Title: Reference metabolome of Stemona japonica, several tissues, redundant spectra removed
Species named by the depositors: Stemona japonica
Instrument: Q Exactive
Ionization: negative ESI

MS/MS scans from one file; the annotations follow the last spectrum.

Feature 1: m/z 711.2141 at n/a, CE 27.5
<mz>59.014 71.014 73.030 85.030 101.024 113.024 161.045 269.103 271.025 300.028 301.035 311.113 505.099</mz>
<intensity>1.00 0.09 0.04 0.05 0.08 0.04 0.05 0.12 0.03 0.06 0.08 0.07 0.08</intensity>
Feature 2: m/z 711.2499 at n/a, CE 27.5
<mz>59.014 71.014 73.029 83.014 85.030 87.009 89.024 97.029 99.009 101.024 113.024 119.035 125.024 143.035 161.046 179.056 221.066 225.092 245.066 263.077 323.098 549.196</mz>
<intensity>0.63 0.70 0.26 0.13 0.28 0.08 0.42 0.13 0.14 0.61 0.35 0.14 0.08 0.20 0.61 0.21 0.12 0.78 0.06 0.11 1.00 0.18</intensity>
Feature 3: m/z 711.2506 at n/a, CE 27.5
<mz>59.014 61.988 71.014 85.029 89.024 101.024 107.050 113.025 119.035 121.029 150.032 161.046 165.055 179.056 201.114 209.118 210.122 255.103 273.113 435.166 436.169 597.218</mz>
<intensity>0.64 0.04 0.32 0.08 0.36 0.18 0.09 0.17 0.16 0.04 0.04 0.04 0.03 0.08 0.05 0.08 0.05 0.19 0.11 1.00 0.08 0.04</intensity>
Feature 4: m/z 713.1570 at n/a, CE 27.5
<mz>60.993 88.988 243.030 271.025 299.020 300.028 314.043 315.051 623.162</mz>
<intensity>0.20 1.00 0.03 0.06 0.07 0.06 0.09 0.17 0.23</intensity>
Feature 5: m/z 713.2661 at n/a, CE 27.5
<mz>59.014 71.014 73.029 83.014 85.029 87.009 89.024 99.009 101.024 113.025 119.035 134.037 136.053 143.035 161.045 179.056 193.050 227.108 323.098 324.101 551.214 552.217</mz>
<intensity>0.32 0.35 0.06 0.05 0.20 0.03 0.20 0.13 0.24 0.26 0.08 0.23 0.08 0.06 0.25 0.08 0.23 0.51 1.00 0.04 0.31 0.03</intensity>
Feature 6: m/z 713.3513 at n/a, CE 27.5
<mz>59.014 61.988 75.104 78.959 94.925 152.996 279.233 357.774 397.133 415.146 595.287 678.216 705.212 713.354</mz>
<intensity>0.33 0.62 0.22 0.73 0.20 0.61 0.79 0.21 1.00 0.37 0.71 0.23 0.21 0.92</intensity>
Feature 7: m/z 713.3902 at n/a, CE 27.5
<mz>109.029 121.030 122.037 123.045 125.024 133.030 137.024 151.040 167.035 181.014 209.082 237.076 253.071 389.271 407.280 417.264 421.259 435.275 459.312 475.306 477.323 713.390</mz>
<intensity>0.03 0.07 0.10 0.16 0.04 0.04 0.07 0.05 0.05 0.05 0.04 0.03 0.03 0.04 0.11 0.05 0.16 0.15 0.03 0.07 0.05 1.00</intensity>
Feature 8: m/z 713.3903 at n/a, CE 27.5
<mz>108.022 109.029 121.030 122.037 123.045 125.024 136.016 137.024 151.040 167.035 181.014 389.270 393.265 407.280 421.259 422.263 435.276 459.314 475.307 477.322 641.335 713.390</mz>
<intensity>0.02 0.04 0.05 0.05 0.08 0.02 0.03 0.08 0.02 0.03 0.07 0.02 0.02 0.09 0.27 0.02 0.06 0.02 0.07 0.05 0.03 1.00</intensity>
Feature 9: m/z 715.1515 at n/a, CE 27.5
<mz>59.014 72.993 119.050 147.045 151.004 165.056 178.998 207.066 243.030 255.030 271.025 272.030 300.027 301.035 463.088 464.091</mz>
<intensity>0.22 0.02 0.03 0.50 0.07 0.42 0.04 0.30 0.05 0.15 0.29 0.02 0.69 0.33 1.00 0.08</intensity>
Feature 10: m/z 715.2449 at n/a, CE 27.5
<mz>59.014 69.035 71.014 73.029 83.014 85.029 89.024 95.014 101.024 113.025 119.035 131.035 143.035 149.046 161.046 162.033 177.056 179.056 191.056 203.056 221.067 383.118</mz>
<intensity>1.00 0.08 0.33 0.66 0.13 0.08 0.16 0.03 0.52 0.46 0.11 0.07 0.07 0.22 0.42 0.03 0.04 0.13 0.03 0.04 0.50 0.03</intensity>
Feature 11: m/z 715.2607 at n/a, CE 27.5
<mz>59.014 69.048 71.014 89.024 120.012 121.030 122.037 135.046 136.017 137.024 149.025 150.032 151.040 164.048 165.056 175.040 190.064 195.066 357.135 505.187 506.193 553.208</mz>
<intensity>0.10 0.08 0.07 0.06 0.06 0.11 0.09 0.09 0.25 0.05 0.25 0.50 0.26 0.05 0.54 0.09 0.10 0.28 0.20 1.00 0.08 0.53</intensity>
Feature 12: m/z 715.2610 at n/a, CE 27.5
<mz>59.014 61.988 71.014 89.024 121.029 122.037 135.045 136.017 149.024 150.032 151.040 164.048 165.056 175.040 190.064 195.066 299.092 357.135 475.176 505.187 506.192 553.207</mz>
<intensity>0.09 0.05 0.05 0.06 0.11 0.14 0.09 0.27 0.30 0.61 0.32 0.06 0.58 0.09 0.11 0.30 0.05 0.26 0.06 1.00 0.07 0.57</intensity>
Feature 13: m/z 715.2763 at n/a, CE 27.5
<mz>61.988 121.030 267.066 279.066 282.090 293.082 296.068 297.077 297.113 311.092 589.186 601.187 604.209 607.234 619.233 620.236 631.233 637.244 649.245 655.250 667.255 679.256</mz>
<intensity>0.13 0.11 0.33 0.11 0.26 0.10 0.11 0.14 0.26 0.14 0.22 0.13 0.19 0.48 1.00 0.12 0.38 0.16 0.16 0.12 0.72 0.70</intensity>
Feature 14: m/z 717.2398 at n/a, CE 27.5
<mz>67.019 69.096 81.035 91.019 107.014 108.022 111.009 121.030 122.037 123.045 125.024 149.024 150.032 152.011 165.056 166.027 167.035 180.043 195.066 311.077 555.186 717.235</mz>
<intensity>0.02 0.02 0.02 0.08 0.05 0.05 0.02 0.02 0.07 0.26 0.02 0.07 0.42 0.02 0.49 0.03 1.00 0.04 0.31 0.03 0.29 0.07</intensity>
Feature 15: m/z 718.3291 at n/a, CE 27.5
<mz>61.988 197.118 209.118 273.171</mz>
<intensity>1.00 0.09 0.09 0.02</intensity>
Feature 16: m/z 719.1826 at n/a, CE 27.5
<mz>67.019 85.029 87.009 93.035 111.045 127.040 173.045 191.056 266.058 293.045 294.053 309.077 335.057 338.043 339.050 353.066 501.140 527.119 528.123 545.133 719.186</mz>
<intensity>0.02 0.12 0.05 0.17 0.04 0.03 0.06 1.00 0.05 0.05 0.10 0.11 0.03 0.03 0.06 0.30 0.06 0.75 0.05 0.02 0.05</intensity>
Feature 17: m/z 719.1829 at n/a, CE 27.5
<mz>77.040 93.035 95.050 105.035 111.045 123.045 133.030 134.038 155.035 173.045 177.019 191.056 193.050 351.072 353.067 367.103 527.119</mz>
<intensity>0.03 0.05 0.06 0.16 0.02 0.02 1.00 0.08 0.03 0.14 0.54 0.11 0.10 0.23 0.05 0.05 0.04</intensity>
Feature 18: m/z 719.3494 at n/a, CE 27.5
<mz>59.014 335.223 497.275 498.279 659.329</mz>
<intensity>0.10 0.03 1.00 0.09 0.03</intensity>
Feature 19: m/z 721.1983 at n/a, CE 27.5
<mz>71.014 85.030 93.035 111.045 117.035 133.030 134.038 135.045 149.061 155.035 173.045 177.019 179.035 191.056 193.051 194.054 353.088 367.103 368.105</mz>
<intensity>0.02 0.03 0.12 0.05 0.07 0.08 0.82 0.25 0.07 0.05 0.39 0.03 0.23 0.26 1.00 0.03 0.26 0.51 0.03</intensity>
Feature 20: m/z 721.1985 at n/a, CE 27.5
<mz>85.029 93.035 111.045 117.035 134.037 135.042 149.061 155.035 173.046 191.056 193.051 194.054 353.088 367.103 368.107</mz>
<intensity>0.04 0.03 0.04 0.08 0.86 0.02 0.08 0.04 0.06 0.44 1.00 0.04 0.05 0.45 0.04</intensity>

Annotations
1 (711.2141): Ion C32H39O18-, likely [M+HCOO]- of C31H38O16; structure open.
Assigned peaks: 505.099: C23H21O13- | 311.113: C15H19O7- | 301.035: C15H9O7- | 269.103: C13H17O6- | 161.045: C6H9O5- | 101.024: C4H5O3- | 85.030: C4H5O2- | 71.014: C3H3O2- | 59.014: C2H3O2-
2 (711.2499): Ion formula probably C33H43O17-.
Assigned peaks: 549.196: C27H33O12- (C6H10O5 lost) | 323.098: C12H19O10- | 263.077: C10H15O8- | 245.066: C10H13O7- | 225.092: C15H13O2- | 221.066: C8H13O7- | 179.056: C6H11O6- | 161.046: C6H9O5- | 143.035: C6H7O4- | 125.024: C6H5O3- | 119.035: C4H7O4- | 113.024: C5H5O3- | 101.024: C4H5O3- | 99.009: C4H3O3- | 97.029: C5H5O2- | 89.024: C3H5O3- | 87.009: C3H3O3- | 85.030: C4H5O2- | 83.014: C4H3O2- | 73.029: C3H5O2- | 71.014: C3H3O2- | 59.014: C2H3O2-
3 (711.2506): Ion formula probably C33H43O17-.
Assigned peaks: 435.166: C22H27O9- | 273.113: C16H17O4- | 255.103: C16H15O3- | 209.118: C12H17O3- | 201.114: C10H17O4- | 179.056: C6H11O6- | 119.035: C4H7O4- | 113.025: C5H5O3- | 107.050: C7H7O- | 101.024: C4H5O3- | 89.024: C3H5O3- | 85.029: C4H5O2- | 71.014: C3H3O2- | 59.014: C2H3O2-
4 (713.1570): Ion formula probably C30H33O20-.
Assigned peaks: 623.162: C28H31O16- (C2H2O4 lost) | 315.051: C16H11O7- | 88.988: C2HO4- | 60.993: CHO3-
5 (713.2661): Ion formula probably C33H45O17-.
Assigned peaks: 551.214: C27H35O12- (C6H10O5 lost) | 323.098: C12H19O10- | 227.108: C15H15O2- | 193.050: C10H9O4- | 179.056: C6H11O6- | 161.045: C6H9O5- | 143.035: C6H7O4- | 134.037: C8H6O2-• | 119.035: C4H7O4- | 113.025: C5H5O3- | 101.024: C4H5O3- | 99.009: C4H3O3- | 89.024: C3H5O3- | 85.029: C4H5O2- | 83.014: C4H3O2- | 73.029: C3H5O2- | 71.014: C3H3O2- | 59.014: C2H3O2-
6 (713.3513): No confident match or formula.
7 (713.3902): Formula only (level 4): C40H58O11, [M-H]-.
Assigned peaks: 713.390: C40H57O11- precursor | 477.323: C28H45O6- | 475.306: C28H43O6- | 459.312: C28H43O5- | 435.275: C25H39O6- | 421.259: C24H37O6- | 417.264: C25H37O5- | 407.280: C24H39O5- | 389.271: C24H37O4- | 253.071: C12H13O6- | 237.076: C12H13O5- | 209.082: C11H13O4- | 181.014: C8H5O5- | 167.035: C8H7O4- | 151.040: C8H7O3- | 137.024: C7H5O3- | 133.030: C8H5O2- | 125.024: C6H5O3- | 123.045: C7H7O2- | 122.037: C7H6O2-• | 121.030: C7H5O2- | 109.029: C6H5O2-
8 (713.3903): Ion C40H57O11-; neutral C40H58O11, RDBE 12; structure open.
Assigned peaks: 713.390: C40H57O11- precursor | 641.335: C36H49O10- (C4H8O lost) | 477.322: C28H45O6- | 475.307: C28H43O6- | 435.276: C25H39O6- | 421.259: C24H37O6- | 407.280: C24H39O5- | 393.265: C23H37O5- | 389.270: C24H37O4- | 181.014: C8H5O5- | 167.035: C8H7O4- | 151.040: C8H7O3- | 137.024: C7H5O3- | 136.016: C7H4O3-• | 125.024: C6H5O3- | 123.045: C7H7O2- | 122.037: C7H6O2-• | 121.030: C7H5O2- | 109.029: C6H5O2-
9 (715.1515): Ion C33H31O18-, likely [M-H]- of C33H32O18; structure open. Likely class: Flavonoids.
Assigned peaks: 463.088: C21H19O12- | 301.035: C15H9O7- | 300.027: C15H8O7-• | 243.030: C13H7O5- | 207.066: C11H11O4- | 165.056: C9H9O3- | 147.045: C9H7O2- | 59.014: C2H3O2-
10 (715.2449): Level 3: related to the [M+HCOO]- ion of Tanegoside (Not validated), COc1cc(C2OCC(C(OC3OC(CO)C(O)C(O)C3O)c3ccc(O)c(OC)c3)C2CO)ccc1O, with +C5H8O4 (+132.0423 Da). Formula C31H42O16, [M+HCOO]-. The link is tentative.
Assigned peaks: 221.067: C8H13O7- | 203.056: C8H11O6- | 191.056: C7H11O6- | 179.056: C6H11O6- | 161.046: C6H9O5- | 149.046: C5H9O5- | 143.035: C6H7O4- | 131.035: C5H7O4- | 119.035: C4H7O4- | 113.025: C5H5O3- | 101.024: C4H5O3- | 95.014: C5H3O2- | 89.024: C3H5O3- | 85.029: C4H5O2- | 83.014: C4H3O2- | 73.029: C3H5O2- | 71.014: C3H3O2- | 69.035: C4H5O- | 59.014: C2H3O2-
11 (715.2607): Ion C36H43O15-, likely [M-H]- of C36H44O15; structure open. Likely class: Lignan glycosides.
Assigned peaks: 553.208: C30H33O10- (C6H10O5 lost) | 505.187: C29H29O8- | 357.135: C20H21O6- | 195.066: C10H11O4- | 190.064: C11H10O3-• | 175.040: C10H7O3- | 165.056: C9H9O3- | 151.040: C8H7O3- | 150.032: C8H6O3-• | 149.025: C8H5O3- | 137.024: C7H5O3- | 136.017: C7H4O3-• | 135.046: C8H7O2- | 121.030: C7H5O2- | 89.024: C3H5O3- | 71.014: C3H3O2- | 59.014: C2H3O2-
12 (715.2610): Ion C36H43O15-, likely [M-H]- of C36H44O15; structure open. Likely class: Lignan glycosides.
Assigned peaks: 553.207: C30H33O10- (C6H10O5 lost) | 505.187: C29H29O8- | 475.176: C28H27O7- | 357.135: C20H21O6- | 299.092: C17H15O5- | 195.066: C10H11O4- | 190.064: C11H10O3-• | 175.040: C10H7O3- | 165.056: C9H9O3- | 151.040: C8H7O3- | 150.032: C8H6O3-• | 149.024: C8H5O3- | 136.017: C7H4O3-• | 135.045: C8H7O2- | 122.037: C7H6O2-• | 121.029: C7H5O2- | 89.024: C3H5O3- | 71.014: C3H3O2- | 59.014: C2H3O2-
13 (715.2763): Ion formula C40H43O12-; adduct and structure open.
Assigned peaks: 679.256: C40H39O10- (2 H2O lost) | 667.255: C39H39O10- (CH4O2 lost) | 649.245: C39H37O9- (CH6O3 lost) | 637.244: C38H37O9- (C2H6O3 lost) | 631.233: C39H35O8- (CH8O4 lost) | 619.233: C38H35O8- (C2H8O4 lost) | 607.234: C37H35O8- (C3H8O4 lost) | 604.209: C37H32O8-• | 601.187: C37H29O8- (C3H14O4 lost) | 311.092: C18H15O5- | 297.113: C18H17O4- | 297.077: C17H13O5- | 296.068: C17H12O5-• | 293.082: C18H13O4- | 282.090: C17H14O4-• | 279.066: C17H11O4- | 267.066: C16H11O4- | 121.030: C7H5O2-
14 (717.2398): Ion formula probably C35H41O16-.
Assigned peaks: 717.235: C35H41O16- precursor | 555.186: C29H31O11- (C6H10O5 lost) | 195.066: C10H11O4- | 167.035: C8H7O4- | 165.056: C9H9O3- | 150.032: C8H6O3-• | 149.024: C8H5O3- | 123.045: C7H7O2-
15 (718.3291): Formula only (level 4): ion C33H52NO16-; adduct uncertain.
Assigned peaks: 209.118: C12H17O3- | 197.118: C11H17O3-
16 (719.1826): Ion formula C33H35O18-; adduct and structure open.
Assigned peaks: 719.186: C33H35O18- precursor | 527.119: C26H23O12- (C7H12O6 lost) | 501.140: C25H25O11- | 353.066: C19H13O7- | 339.050: C18H11O7- | 309.077: C18H13O5- | 294.053: C17H10O5-• | 293.045: C17H9O5- | 191.056: C7H11O6- | 173.045: C7H9O5- | 93.035: C6H5O- | 87.009: C3H3O3- | 85.029: C4H5O2-
17 (719.1829): Ion C33H35O18-, likely [M-H]- of C33H36O18; structure open.
Assigned peaks: 527.119: C26H23O12- (C7H12O6 lost) | 367.103: C17H19O9- | 353.067: C19H13O7- | 351.072: C16H15O9- | 193.050: C10H9O4- | 191.056: C7H11O6- | 177.019: C9H5O4- | 173.045: C7H9O5- | 133.030: C8H5O2- | 105.035: C7H5O- | 95.050: C6H7O- | 93.035: C6H5O-
18 (719.3494): Ion formula C34H55O16-; adduct and structure open. Likely class: Prenol lipids.
Assigned peaks: 497.275: C26H41O9- | 59.014: C2H3O2-
19 (721.1983): Ion formula C33H37O18-; adduct and structure open. Likely class: Organooxygen compounds.
Assigned peaks: 367.103: C17H19O9- | 353.088: C16H17O9- | 193.051: C10H9O4- | 191.056: C7H11O6- | 179.035: C9H7O4- | 173.045: C7H9O5- | 155.035: C7H7O4- | 149.061: C9H9O2- | 135.045: C8H7O2- | 134.038: C8H6O2-• | 133.030: C8H5O2- | 117.035: C8H5O- | 111.045: C6H7O2- | 93.035: C6H5O-
20 (721.1985): Ion C33H37O18-, likely [M-H]- of C33H38O18; structure open.
Assigned peaks: 367.103: C17H19O9- | 353.088: C16H17O9- | 193.051: C10H9O4- | 191.056: C7H11O6- | 173.046: C7H9O5- | 149.061: C9H9O2- | 134.037: C8H6O2-• | 117.035: C8H5O-
